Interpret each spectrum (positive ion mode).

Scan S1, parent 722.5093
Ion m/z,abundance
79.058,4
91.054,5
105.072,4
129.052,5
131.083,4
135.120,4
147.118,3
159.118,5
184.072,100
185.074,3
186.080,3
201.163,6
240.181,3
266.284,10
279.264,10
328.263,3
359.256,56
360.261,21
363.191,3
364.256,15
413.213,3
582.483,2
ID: Ion formula C41H73NO7P+; adduct and structure open. Class: Glycerophospholipids. Eluted at 509 s.
Peaks: 359.256 C23H35O3+; 266.284 C18H36N+; 201.163 C15H21+; 184.072 C5H15NO4P+; 91.054 C7H7+

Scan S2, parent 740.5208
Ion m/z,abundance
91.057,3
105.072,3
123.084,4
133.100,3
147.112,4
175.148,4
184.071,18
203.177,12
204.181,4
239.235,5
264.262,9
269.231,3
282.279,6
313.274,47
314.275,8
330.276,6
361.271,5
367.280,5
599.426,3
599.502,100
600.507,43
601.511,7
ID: Ion formula C41H75NO8P+; adduct and structure open. Class: Glycerophospholipids. Eluted at 540 s.
Peaks: 599.502 C39H67O4+; 361.271 C23H37O3+; 330.276 C22H36NO+; 313.274 C19H37O3+; 282.279 C18H36NO+; 239.235 C16H31O+; 184.071 C9H12O4+•; 175.148 C13H19+

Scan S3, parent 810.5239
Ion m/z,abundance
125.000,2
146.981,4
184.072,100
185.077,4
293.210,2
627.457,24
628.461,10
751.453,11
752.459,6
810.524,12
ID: Ion formula C42H78NNaO10P+; adduct and structure open. Class: Glycerophospholipids. Another ion of the same compound would help confirm this. Eluted at 548 s.
Peaks: 810.524 precursor; 146.981 C2H5NaO4P+

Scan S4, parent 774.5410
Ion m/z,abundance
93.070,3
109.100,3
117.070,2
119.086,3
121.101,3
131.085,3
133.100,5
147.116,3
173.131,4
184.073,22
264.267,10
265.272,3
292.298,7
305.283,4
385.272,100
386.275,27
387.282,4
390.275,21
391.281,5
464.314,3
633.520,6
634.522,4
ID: Ion formula C45H77NO7P+; adduct and structure open. Class: Glycerophospholipids. Eluted at 554 s.
Peaks: 390.275 C20H41NO4P+; 385.272 C25H37O3+; 305.283 C21H37O+; 292.298 C20H38N+; 264.267 C18H34N+; 184.073 C5H15NO4P+; 133.100 C10H13+

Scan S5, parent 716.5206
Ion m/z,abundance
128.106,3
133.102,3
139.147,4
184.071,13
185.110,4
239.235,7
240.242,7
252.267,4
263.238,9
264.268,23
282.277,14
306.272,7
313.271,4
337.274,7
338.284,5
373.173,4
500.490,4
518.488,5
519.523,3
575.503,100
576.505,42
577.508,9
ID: Ion formula C39H75NO8P+; adduct and structure open. Class: Glycerophospholipids. Eluted at 569 s.
Peaks: 575.503 C37H67O4+; 338.284 C24H36N+; 337.274 C21H37O3+; 282.277 C18H36NO+; 264.268 C18H34N+; 252.267 C17H34N+; 239.235 C16H31O+

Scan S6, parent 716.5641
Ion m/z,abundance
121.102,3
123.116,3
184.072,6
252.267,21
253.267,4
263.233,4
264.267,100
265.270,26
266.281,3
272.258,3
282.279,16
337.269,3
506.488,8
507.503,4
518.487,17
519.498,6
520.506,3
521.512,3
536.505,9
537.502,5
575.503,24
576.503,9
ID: Tentative: HexCer 34:1;O3 (C40H77NO9, [M+H]+). Belongs to hexosylceramide. Eluted at 571 s.
Peaks: 520.506 C34H66NO2+; 282.279 C18H36NO+; 272.258 C16H34NO2+; 264.267 C18H34N+; 252.267 C17H34N+

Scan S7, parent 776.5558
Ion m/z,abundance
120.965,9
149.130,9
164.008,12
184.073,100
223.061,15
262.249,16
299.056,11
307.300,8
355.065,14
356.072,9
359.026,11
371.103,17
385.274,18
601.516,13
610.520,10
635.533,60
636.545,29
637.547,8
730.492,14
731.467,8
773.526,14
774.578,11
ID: Tentative composition C45H79NO7P+. Class: Glycerophospholipids. Eluted at 587 s.
Peaks: 730.492 C43H71O7P+•; 636.545 C39H75NO3P+; 601.516 C39H69O4+; 371.103 C20H20O5P+; 223.061 C14H9NO2+•; 184.073 C5H15NO4P+

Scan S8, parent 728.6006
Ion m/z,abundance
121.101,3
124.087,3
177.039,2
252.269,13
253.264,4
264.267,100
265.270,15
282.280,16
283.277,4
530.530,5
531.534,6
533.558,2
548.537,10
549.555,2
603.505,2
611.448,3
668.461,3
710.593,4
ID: [M+H]+ of HexCer 18:1;O2/18:0, C42H81NO8 (rule-based lipid annotation). Eluted at 612 s.
Peaks: 710.593 C42H80NO7+; 548.537 C36H70NO2+; 264.267 C18H34N+; 252.269 C17H34N+

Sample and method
Organism or sample type: Mus musculus
Instrument: impact
Study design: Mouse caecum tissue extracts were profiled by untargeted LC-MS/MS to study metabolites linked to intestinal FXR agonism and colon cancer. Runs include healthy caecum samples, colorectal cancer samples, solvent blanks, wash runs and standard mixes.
Health: colorectal cancer
Method: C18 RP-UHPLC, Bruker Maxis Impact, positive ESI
Extract: methanol-water (1:1)
Material: caecum tissue
Study: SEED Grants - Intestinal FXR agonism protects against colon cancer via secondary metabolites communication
